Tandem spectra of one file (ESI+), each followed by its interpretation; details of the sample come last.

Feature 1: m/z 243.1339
84.045 363 C4H6NO+ (C7H13NO3 lost)
86.097 999 C5H12N+ (C6H7NO4 lost)
87.100 37
129.066 44 C5H9N2O2+ (C6H10O2 lost)
132.102 407 C6H14NO2+ (C5H5NO2 lost)
133.105 32
141.066 40
197.128 315 C10H17N2O2+ (CH2O2 lost)
198.132 50
243.134 72 C11H19N2O4+ precursor
What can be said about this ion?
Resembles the [M+H]+ spectrum of Pyroglutamylvaline (CC(C)C(NC(=O)C1CCC(=O)N1)C(=O)O, m/z 229.1183); the precursor differs by +CH2. Formula C11H18N2O4, [M+H]+. Probably one more CH2 (methylated form or homolog); the site is not known. Treat the relationship as a lead only. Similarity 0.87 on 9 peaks. Elutes at 1.7 min.

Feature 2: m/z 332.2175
84.045 42 C4H6NO+
84.081 63 C5H10N+
86.097 270 C5H12N+
101.071 144 C4H9N2O+
120.081 44 C8H10N+
128.107 65 C7H14NO+
129.102 105 C6H13N2O+
136.076 40
157.133 101 C8H17N2O+ (C7H13NO4 lost)
173.128 999 C8H17N2O2+ (C7H13NO3 lost)
174.132 104
185.128 33
187.144 119 C9H19N2O2+ (C6H11NO3 lost)
201.123 269 C9H17N2O3+ (C6H13NO2 lost)
Best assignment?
Ion C15H30N3O5+, likely [M+H]+ of C15H29N3O5; structure open. Elutes at 1.6 min.
Candidates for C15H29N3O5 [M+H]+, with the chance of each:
- Thr-Val-Ile, CCC(C)C(NC(=O)C(NC(=O)C(N)C(C)O)C(C)C)C(=O)O: 0.13
- Thr-Val-Leu, CC(C)CC(NC(=O)C(NC(=O)C(N)C(C)O)C(C)C)C(=O)O: 0.11
- other: 0.76

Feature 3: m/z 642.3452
86.097 72 C5H12N+
115.087 409 C5H11N2O+
118.086 120 C5H12NO2+
143.118 73 C7H15N2O+
198.124 219 C9H16N3O2+
226.118 999 C10H16N3O3+
227.122 130
244.129 62 C10H18N3O4+
258.108 71 C10H16N3O5+
355.161 281
357.177 96
455.214 91 C20H31N4O8+ (C8H17N3O2 lost)
472.240 753 C20H34N5O8+ (C8H14N2O2 lost)
473.243 226
What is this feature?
Ion C28H48N7O10+, likely [M+H]+ of C28H47N7O10; structure open. Likely class: Polypeptides. Elutes at 1.7 min.
Candidates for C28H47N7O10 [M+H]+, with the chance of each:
- CCC(C)C(NC(=O)CN)C(=O)N1CCCC1C(=O)NC(CCC(N)=O)C(=O)NC(CCC(=O)O)C(=O)NC(C(=O)O)C(C)C (in silico): 0.10
- other: 0.90

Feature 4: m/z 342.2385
86.097 236 C5H12N+
98.060 20 C5H8NO+
183.149 124 C10H19N2O+ (C7H13NO3 lost)
199.180 26
211.144 104 C11H19N2O2+ (C6H13NO2 lost)
229.154 999 C11H21N2O3+ (C6H11NO lost)
230.158 156
342.238 123 C17H32N3O4+ precursor
Identity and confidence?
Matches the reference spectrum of diprotin A. Formula C17H31N3O4, ion [M+H]+, structure CCC(C)C(N)C(=O)N1CCCC1C(=O)NC(C(=O)O)C(C)CC. Isomers are not excluded. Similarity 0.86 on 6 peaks. Elutes at 1.7 min.

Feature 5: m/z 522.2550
86.061 687 C4H8NO+
86.097 141 C5H12N+
115.087 38
120.081 40 C8H10N+
132.102 33
136.076 147 C8H10NO+
143.081 221 C6H11N2O2+
171.076 446 C7H11N2O3+
172.080 39
189.087 37
189.123 100 C8H17N2O3+
193.097 119 C10H13N2O2+
302.171 999 C13H24N3O5+
303.174 182
Best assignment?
Ion C24H36N5O8+, likely [M+H]+ of C24H35N5O8; structure open. Elutes at 1.7 min.
Candidates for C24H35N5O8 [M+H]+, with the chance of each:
- CC(C)CC(NC(=O)CNC(=O)C1CC(O)CN1C(=O)C(Cc1ccc(O)cc1)NC(=O)CN)C(=O)O (in silico): 0.06
- CCC(C)C(NC(=O)CNC(=O)C1CC(O)CN1C(=O)C(Cc1ccc(O)cc1)NC(=O)CN)C(=O)O (in silico): 0.04
- other: 0.90

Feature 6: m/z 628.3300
86.097 144 C5H12N+
127.087 169 C6H11N2O+
155.081 559 C7H11N2O2+
186.123 193 C8H16N3O2+
187.071 146 C7H11N2O4+
197.128 146 C10H17N2O2+
215.139 147 C10H19N2O3+
243.134 224 C11H19N2O4+
244.129 205 C10H18N3O4+
256.129 95 C11H18N3O4+
284.124 536 C12H18N3O5+
285.127 81
415.218 999 C18H31N4O7+
416.221 256
Which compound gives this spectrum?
Ion C27H46N7O10+, likely [M+H]+ of C27H45N7O10; structure open. Elutes at 1.7 min.
Candidates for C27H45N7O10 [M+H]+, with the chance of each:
- CCC(C)C(NC(=O)C(CCC(=O)O)NC(=O)CNC(=O)C1CCCN1C(=O)C(NC(=O)C(N)CC(N)=O)C(C)C)C(=O)O (in silico): 0.08
- CC(C)CC(NC(=O)C(CCC(=O)O)NC(=O)CNC(=O)C1CCCN1C(=O)C(NC(=O)C(N)CC(N)=O)C(C)C)C(=O)O (in silico): 0.03
- other: 0.89

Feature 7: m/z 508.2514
83.061 25
86.097 143 C5H12N+
93.045 26
110.071 999 C5H8N3+
111.075 63
156.077 40 C6H10N3O2+
209.103 82 C9H13N4O2+
227.114 220
228.117 27
391.208 124 C18H27N6O4+ (C4H7NO3 lost)
392.211 36
419.203 105 C19H27N6O5+ (C3H7NO2 lost)
420.206 28
508.251 364 C22H34N7O7+ precursor
Identity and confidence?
Ion C22H34N7O7+, likely [M+H]+ of C22H33N7O7; structure open. Elutes at 1.5 min.
Candidates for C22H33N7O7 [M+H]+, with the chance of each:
- CCC(C)C(NC(=O)CNC(=O)C1CCC(=O)N1)C(=O)NC(Cc1cnc[nH]1)C(=O)NC(C)C(=O)O (in silico): 0.21
- other: 0.79

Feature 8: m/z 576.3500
86.097 164 C5H12N+
110.072 903 C5H8N3+
116.071 407 C5H10NO2+
138.066 129 C6H8N3O+
178.134 307 C10H16N3+
183.149 872 C10H19N2O+
211.144 999 C11H19N2O2+
212.147 128
223.155 911 C11H19N4O+
251.150 991
252.153 147
326.207 477 C16H28N3O4+
461.287 153 C23H37N6O4+ (C5H9NO2 lost)
576.351 250 C28H46N7O6+ precursor
Best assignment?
Ion C28H46N7O6+, likely [M+H]+ of C28H45N7O6; structure open. Elutes at 1.8 min.
Candidates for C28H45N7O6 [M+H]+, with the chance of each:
- CC(C)CC(NC(=O)C1CCCN1C(=O)C(CC(C)C)NC(=O)C(N)Cc1cnc[nH]1)C(=O)N1CCCC1C(=O)O: 0.30
- CC(C)CC(N)C(=O)NC(Cc1cnc[nH]1)C(=O)N1CCCC1C(=O)NC(CC(C)C)C(=O)N1CCCC1C(=O)O (in silico): 0.04
- other: 0.66

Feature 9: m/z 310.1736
84.081 61 C5H10N+
86.097 129 C5H12N+
98.022 18
110.072 28 C5H8N3+
120.081 54 C8H10N+ (C5H15N2NaO4 lost)
129.102 56 C6H13N2O+ (C7H12NNaO3 lost)
136.076 36 C8H10NO+ (C5H15N2NaO3 lost)
140.068 36 C5H11NNaO2+ (C8H14N2O2 lost)
143.118 21
197.089 56 C7H14N2NaO3+ (C6H11NO lost)
211.105 620 C8H16N2NaO3+ (C5H9NO lost)
212.108 66
301.106 27
310.173 999 C13H25N3NaO4+ precursor
Identity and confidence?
Ion C13H25N3NaO4+, likely [M+Na]+ of C13H25N3O4; structure open. Elutes at 1.6 min.
Candidates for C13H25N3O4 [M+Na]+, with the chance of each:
- Ile-Gly-Val, CCC(C)C(N)C(=O)NCC(=O)NC(C(=O)O)C(C)C: 0.14
- other: 0.86

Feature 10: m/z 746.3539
84.081 326 C5H10N+
86.097 198 C5H12N+
129.102 498 C6H13N2O+
147.113 306 C6H15N2O2+
167.081 198 C8H11N2O2+
195.076 178 C9H11N2O3+
217.133 999 C13H17N2O+
218.137 145
226.155 339 C11H20N3O2+
244.165 884 C11H22N3O3+
259.074 223 C10H15N2O4S+
682.355 367 C34H48N7O8+ (CH4OS lost)
683.358 193
746.354 590 C35H52N7O9S+ precursor
Which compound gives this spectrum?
Ion C35H52N7O9S+, likely [M+H]+ of C35H51N7O9S; structure open. Elutes at 1.7 min.
Candidates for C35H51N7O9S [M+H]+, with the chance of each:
- CS(=O)CCC(NC(=O)C1CCC(=O)N1)C(=O)N1CCCC1C(=O)NC(Cc1ccccc1)C(=O)N1CCCC1C(=O)NC(CCCCN)C(=O)O (in silico): 0.21
- other: 0.79

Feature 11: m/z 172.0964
75.056 23
86.061 32
86.097 129 C5H12N+ (C3H2O3 lost)
87.045 999 C4H7O2+ (C4H7NO lost)
88.048 55
143.118 40
155.070 22
172.097 234 C8H14NO3+ precursor
What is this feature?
Composition C8H14NO3+; not identified further. Elutes at 1.8 min.

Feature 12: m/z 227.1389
86.061 315 C4H8NO+ (C7H11NO2 lost)
86.097 659 C5H12N+ (C6H7NO3 lost)
87.100 43
114.055 95 C5H8NO2+ (C6H11NO lost)
114.091 25
136.112 27 C9H14N+ (C2H5NO3 lost)
153.138 140 C9H17N2+ (C2H2O3 lost)
154.142 17
181.098 46 C9H13N2O2+ (C2H6O lost)
181.133 203 C10H17N2O+ (CH2O2 lost)
182.137 26
199.144 85 C10H19N2O2+ (CO lost)
209.128 43 C11H17N2O2+ (H2O lost)
227.139 999 C11H19N2O3+ precursor
Annotation?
Ion C11H19N2O3+, likely [M+H]+ of C11H18N2O3; structure open. Elutes at 1.6 min.
Candidates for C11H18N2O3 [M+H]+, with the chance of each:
- CC(C)CC1NC(=O)C2C(O)CCN2C1=O: 0.27
- cyclo(L-Leu-L-4-Hyp), CC(C)CC1NC(=O)C2CC(O)CN2C1=O: 0.12
- cyclo(2-Hydroxy-Pro-Leu), CC(C)CC1NC(=O)C2(O)CCCN2C1=O: 0.09
- CCC(C)C1NC(=O)C2C(O)CCN2C1=O: 0.06
- CC(C)CC1N=C(O)C2CCC(O)N2C1=O: 0.06
- other: 0.40

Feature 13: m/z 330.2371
86.097 648 C5H12N+
120.081 74 C8H10N+
128.107 219 C7H14NO+
129.102 95 C6H13N2O+
132.102 79 C6H14NO2+ (C10H18N2O2 lost)
171.149 999 C9H19N2O+ (C7H13NO3 lost)
172.153 118
173.128 552 C8H17N2O2+ (C8H15NO2 lost)
185.165 299 C10H21N2O+ (C6H11NO3 lost)
199.144 438 C10H19N2O2+ (C6H13NO2 lost)
200.148 62
201.123 125 C9H17N2O3+ (C7H15NO lost)
213.159 130 C11H21N2O2+ (C5H11NO2 lost)
231.170 98 C11H23N2O3+ (C5H9NO lost)
Which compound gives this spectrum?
Ion C16H32N3O4+, likely [M+H]+ of C16H31N3O4; structure open. Elutes at 1.7 min.

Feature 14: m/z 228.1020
86.097 304
110.072 90
130.065 46 C9H8N+ (C5H6O2 lost)
167.073 118 C12H9N+•
168.081 236 C12H10N+ (C2H4O2 lost)
169.085 41
181.097 193
182.096 999 C13H12N+ (CH2O2 lost)
183.101 147
183.113 36
183.149 51
199.086 67
210.092 46 C14H12NO+ (H2O lost)
228.102 402 C14H14NO2+ precursor
Best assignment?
Composition C14H14NO2+; not identified further. Elutes at 1.8 min.

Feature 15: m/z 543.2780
86.097 215 C5H12N+
115.087 261 C5H11N2O+
125.071 112 C6H9N2O+
129.102 98 C6H13N2O+
143.118 103 C7H15N2O+
198.123 144 C9H16N3O2+
226.118 604 C10H16N3O3+
244.129 165 C10H18N3O4+
258.108 264 C10H16N3O5+
259.091 145
276.118 105 C10H18N3O6+
356.144 148 C15H22N3O7+ (C8H17N3O2 lost)
373.171 999 C15H25N4O7+ (C8H14N2O2 lost)
374.174 216
What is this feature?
Ion C23H39N6O9+, likely [M+H]+ of C23H38N6O9; structure open. Elutes at 1.5 min.
Candidates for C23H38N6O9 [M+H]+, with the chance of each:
- CCC(C)C(NC(=O)CN)C(=O)N1CCCC1C(=O)NC(CCC(N)=O)C(=O)NC(CCC(=O)O)C(=O)O (in silico): 0.12
- CC(C)CC(NC(=O)CN)C(=O)N1CCCC1C(=O)NC(CCC(N)=O)C(=O)NC(CCC(=O)O)C(=O)O (in silico): 0.09
- other: 0.79

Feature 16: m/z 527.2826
86.060 142 C4H8NO+
86.097 97 C5H12N+
127.087 162 C6H11N2O+
143.081 81 C6H11N2O2+
143.118 61 C7H15N2O+
155.081 172 C7H11N2O2+
171.076 181 C7H11N2O3+
187.108 999 C8H15N2O3+
188.111 99
203.102 64 C8H15N2O4+
244.129 161 C10H18N3O4+
268.128 36
357.176 756 C15H25N4O6+ (C8H14N2O2 lost)
358.179 169
Annotation?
Ion C23H39N6O8+, likely [M+H]+ of C23H38N6O8; structure open. Elutes at 1.5 min.
Candidates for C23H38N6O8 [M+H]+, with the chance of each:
- CC(C)CC(NC(=O)CN)C(=O)N1CC(O)CC1C(=O)NCC(=O)N1CCCC1C(=O)NC(C)C(=O)O (in silico): 0.08
- CCC(C)C(NC(=O)CN)C(=O)N1CC(O)CC1C(=O)NCC(=O)N1CCCC1C(=O)NC(C)C(=O)O (in silico): 0.04
- other: 0.88

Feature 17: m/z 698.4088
86.097 206 C5H12N+
171.113 182 C8H15N2O2+
183.149 999 C10H19N2O+
199.107 201 C9H15N2O3+
211.144 821 C11H19N2O2+
215.139 370 C10H19N2O3+
217.118 926 C9H17N2O4+
268.165 234 C13H22N3O3+
294.181 276 C15H24N3O3+
312.191 911 C15H26N3O4+
318.165 363 C13H24N3O6+
383.228 182
482.297 264
528.302 423 C24H42N5O8+ (C8H14N2O2 lost)
Best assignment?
Ion C32H56N7O10+, likely [M+H]+ of C32H55N7O10; structure open. Elutes at 1.7 min.

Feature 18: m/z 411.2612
86.097 211 C5H12N+
98.097 61 C6H12N+
120.081 61 C8H10N+
153.102 372 C8H13N2O+
169.133 336 C9H17N2O+
181.097 161 C9H13N2O2+
187.108 117 C8H15N2O3+
197.128 345 C10H17N2O2+
198.132 56
215.139 999 C10H19N2O3+ (C10H16N2O2 lost)
216.142 130
298.176 273 C14H24N3O4+ (C6H11NO lost)
299.179 60
411.262 67 C20H35N4O5+ precursor
Which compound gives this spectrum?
Ion C20H35N4O5+, likely [M+H]+ of C20H34N4O5; structure open. Elutes at 1.7 min.

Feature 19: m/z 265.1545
84.081 40
86.097 134 C5H12N+ (C9H9NO3 lost)
110.071 30
116.071 30
120.081 695 C8H10N+ (C6H11NO3 lost)
121.084 86
129.102 41 C6H13N2O+ (C8H8O2 lost)
166.086 999 C9H12NO2+ (C5H9NO lost)
167.090 116
219.149 44 C13H19N2O+ (CH2O2 lost)
227.139 37
265.154 235 C14H21N2O3+ precursor
Annotation?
Composition C14H21N2O3+; not identified further. Elutes at 1.5 min.

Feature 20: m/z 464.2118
84.081 93 C5H10N+
86.061 735 C4H8NO+
86.097 174 C5H12N+
110.072 98 C5H8N3+
120.081 174 C8H10N+
129.102 132 C6H13N2O+
143.081 230 C6H11N2O2+
147.076 62 C5H11N2O3+
171.076 387 C7H11N2O3+
177.102 110 C10H13N2O+
203.102 39
260.124 999 C10H18N3O5+
261.127 149
336.155 126 C16H22N3O5+ (C5H8N2O2 lost)
Best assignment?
Ion C21H30N5O7+, likely [M+H]+ of C21H29N5O7; structure open. Elutes at 1.6 min.
Candidates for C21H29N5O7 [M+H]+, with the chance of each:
- CC(NC(=O)CNC(=O)C1CC(O)CN1C(=O)C(Cc1ccccc1)NC(=O)CN)C(=O)O (in silico): 0.22
- other: 0.78

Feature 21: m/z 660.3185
84.045 406 C4H6NO+
86.097 754 C5H12N+
129.066 315 C5H9N2O2+
129.102 433 C6H13N2O+
133.061 873 C4H9N2O3+
147.076 329 C5H11N2O3+
171.113 402 C8H15N2O2+
244.096 999 C14H14NO3+
244.133 347 C15H18NO2+
258.108 359 C10H16N3O5+
259.096 285 C15H15O4+
306.119 280
391.153 314
660.316 534 C27H46N7O12+ precursor
Annotation?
Ion C27H46N7O12+, likely [M+H]+ of C27H45N7O12; structure open. Elutes at 1.5 min.

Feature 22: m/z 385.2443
84.081 36
86.097 259 C5H12N+
120.081 47 C8H10N+
127.087 185 C6H11N2O+
129.102 82 C6H13N2O+
155.081 233 C7H11N2O2+
169.133 77 C9H17N2O+
171.113 35
215.139 999 C10H19N2O3+ (C8H14N2O2 lost)
216.142 133
229.154 165 C11H21N2O3+ (C7H12N2O2 lost)
272.160 165 C12H22N3O4+ (C6H11NO lost)
286.176 38
385.245 64 C18H33N4O5+ precursor
What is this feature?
Ion C18H33N4O5+, likely [M+H]+ of C18H32N4O5; structure open. Elutes at 1.7 min.
Candidates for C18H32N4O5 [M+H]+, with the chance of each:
- CCC(C)C(N)C(=O)NCC(=O)N1CCCC1C(=O)NC(C(=O)O)C(C)C (in silico): 0.11
- CC(C)CC(N)C(=O)NCC(=O)N1CCCC1C(=O)NC(C(=O)O)C(C)C (in silico): 0.11
- other: 0.78

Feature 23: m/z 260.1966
84.081 999 C5H10N+ (C7H16N2O3 lost)
85.085 62
86.097 309 C5H12N+ (C7H14N2O3 lost)
101.108 53 C5H13N2+ (C7H13NO3 lost)
120.081 157 C8H10N+ (C4H16N2O3 lost)
129.102 378 C6H13N2O+ (C6H13NO2 lost)
130.086 57 C6H12NO2+ (C6H14N2O lost)
132.102 72 C6H14NO2+ (C6H12N2O lost)
136.076 87
147.113 142 C6H15N2O2+ (C6H11NO lost)
170.060 43
188.070 93
243.170 141 C12H23N2O3+ (NH3 lost)
260.196 283 C12H26N3O3+ precursor
What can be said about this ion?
Formula C12H25N3O3, ion [M+H]+. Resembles H-Lys-Leu-OH (CC(C)CC(NC(=O)C(N)CCCCN)C(=O)O) but not peak for peak; possibly an isomer. Could also be Lysyl-Isoleucine (CCC(C)C(NC(=O)C(N)CCCCN)C(=O)O). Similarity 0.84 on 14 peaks. Elutes at 1.6 min.

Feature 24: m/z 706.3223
101.071 58 C4H9N2O+
126.055 63 C6H8NO2+
195.113 52 C10H15N2O2+
198.124 46 C9H16N3O2+
216.098 116 C8H14N3O4+
217.082 92 C8H13N2O5+
226.118 220 C10H16N3O3+
234.108 65 C8H16N3O5+
251.121 115 C13H19N2OS+
279.115 65 C14H19N2O2S+
323.171 56
331.161 259 C13H23N4O6+
428.214 999 C18H30N5O7+
429.216 249
Identity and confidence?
Ion C32H48N7O9S+, likely [M+H]+ of C32H47N7O9S; structure open. Elutes at 1.8 min.
Candidates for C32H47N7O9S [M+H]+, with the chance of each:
- CSCCC(N)C(=O)NC(Cc1ccccc1)C(=O)N1CCCC1C(=O)N1CCCC1C(=O)NC(CCC(N)=O)C(=O)NC(CO)C(=O)O (in silico): 0.19
- other: 0.81

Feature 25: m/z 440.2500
84.081 30
86.097 89 C5H12N+
129.102 35
130.050 74 C5H8NO3+
147.076 329 C5H11N2O3+
169.133 112 C9H17N2O+
173.092 29
197.128 40 C10H17N2O2+
217.118 34
227.102 76 C10H15N2O4+
244.129 999 C10H18N3O4+ (C10H16N2O2 lost)
245.132 134
357.181 38
440.251 31 C20H34N5O6+ precursor
Identity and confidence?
Ion C20H34N5O6+, likely [M+H]+ of C20H33N5O6; structure open. Elutes at 1.8 min.
Candidates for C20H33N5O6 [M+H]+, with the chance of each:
- CC(C)C(NC(=O)C1CCCN1)C(=O)N1CCCC1C(=O)NC(CCC(N)=O)C(=O)O (in silico): 0.24
- other: 0.76

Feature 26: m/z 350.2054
84.081 57 C5H10N+
86.097 131 C5H12N+
110.071 39 C5H8N3+
116.071 25 C5H10NO2+
120.081 51 C8H10N+
129.102 67 C6H13N2O+
138.052 400 C5H9NNaO2+
139.056 26
140.068 36 C5H11NNaO2+
154.084 30 C6H13NNaO2+ (C10H16N2O2 lost)
164.068 33 C7H11NNaO2+ (C9H18N2O2 lost)
253.152 472 C11H22N2NaO3+ (C5H7NO lost)
254.155 73
350.205 999 C16H29N3NaO4+ precursor
Annotation?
Ion C16H29N3NaO4+, likely [M+Na]+ of C16H29N3O4; structure open. Elutes at 1.5 min.
Candidates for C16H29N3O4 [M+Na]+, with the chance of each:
- Val-Leu-Pro, CC(C)CC(NC(=O)C(N)C(C)C)C(=O)N1CCCC1C(=O)O: 0.22
- Val-Ile-Pro, CCC(C)C(NC(=O)C(N)C(C)C)C(=O)N1CCCC1C(=O)O: 0.14
- other: 0.64

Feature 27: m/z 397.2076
84.045 55 C4H6NO+
86.097 169 C5H12N+
136.076 53 C8H10NO+
169.061 71 C7H9N2O3+
183.076 88 C8H11N2O3+
183.149 490 C10H19N2O+
184.153 55
229.154 999 C11H21N2O3+ (C7H8N2O3 lost)
230.158 112
238.118 55 C11H16N3O3+ (C7H13NO3 lost)
266.113 470 C12H16N3O4+ (C6H13NO2 lost)
267.116 75
351.202 460 C17H27N4O4+ (CH2O2 lost)
352.205 123
What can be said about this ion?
Ion C18H29N4O6+, likely [M+H]+ of C18H28N4O6; structure open. Likely class: Polypeptides. Elutes at 1.7 min.
Candidates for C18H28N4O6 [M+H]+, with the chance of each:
- CCC(C)C(NC(=O)C1CCCN1C(=O)CNC(=O)C1CCC(=O)N1)C(=O)O (in silico): 0.18
- CC(C)CC(NC(=O)C1CCCN1C(=O)CNC(=O)C1CCC(=O)N1)C(=O)O (in silico): 0.05
- other: 0.77

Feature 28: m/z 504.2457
84.081 43 C5H10N+
86.061 39
86.097 117 C5H12N+
120.081 48 C8H10N+
129.102 57 C6H13N2O+
130.050 82 C5H8NO3+
136.076 60 C8H10NO+
147.076 345 C5H11N2O3+
227.102 74 C10H15N2O4+
233.128 119 C13H17N2O2+
244.129 999 C10H18N3O4+
245.132 133
261.123 43 C14H17N2O3+
504.251 57 C24H34N5O7+ precursor
Best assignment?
Composition C24H34N5O7+; not identified further. Elutes at 1.6 min.

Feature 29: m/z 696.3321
86.097 211 C5H12N+
183.149 762 C10H19N2O+
211.144 630 C11H19N2O2+
215.139 236 C10H19N2O3+
217.118 698
268.165 176 C13H22N3O3+
294.181 238 C15H24N3O3+
312.191 738
318.165 281
383.228 171
482.297 234 C23H40N5O6+
528.302 429
568.273 229
696.331 999 C32H47N7NaO9+ precursor
Identity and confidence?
Ion C32H47N7NaO9+, likely [M+Na]+ of C32H47N7O9; structure open. Another ion of the same compound would help confirm this. Elutes at 1.6 min.

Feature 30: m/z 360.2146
84.081 119 C5H10N+
86.097 999 C5H12N+
102.055 187 C4H8NO2+
116.071 250 C5H10NO2+
129.102 132 C6H13N2O+
132.102 157 C6H14NO2+
183.113 120 C9H15N2O2+ (C7H15NO4 lost)
183.149 126 C10H19N2O+ (C6H11NO5 lost)
185.165 158 C10H21N2O+ (C6H9NO5 lost)
197.128 151 C10H17N2O2+ (C6H13NO4 lost)
201.123 536 C9H17N2O3+ (C7H13NO3 lost)
215.139 224 C10H19N2O3+ (C6H11NO3 lost)
229.118 482 C10H17N2O4+ (C6H13NO2 lost)
243.133 381 C11H19N2O4+ (C5H11NO2 lost)
Which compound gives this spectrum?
Ion C16H30N3O6+, likely [M+H]+ of C16H29N3O6; structure open. Elutes at 1.7 min.

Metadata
Acquired on: Q-Exactive
Preparation in this study: Methanol extracts of Rothia isolates analysed by non-targeted LC-MS/MS on a Q-Exactive.
This injection: run type: medium control; extract: methanol
Project: Rothia Isolates
Keywords: Metabolic profile, Rothia, Valinomycin, non-targeted LC-MS/MS
Repository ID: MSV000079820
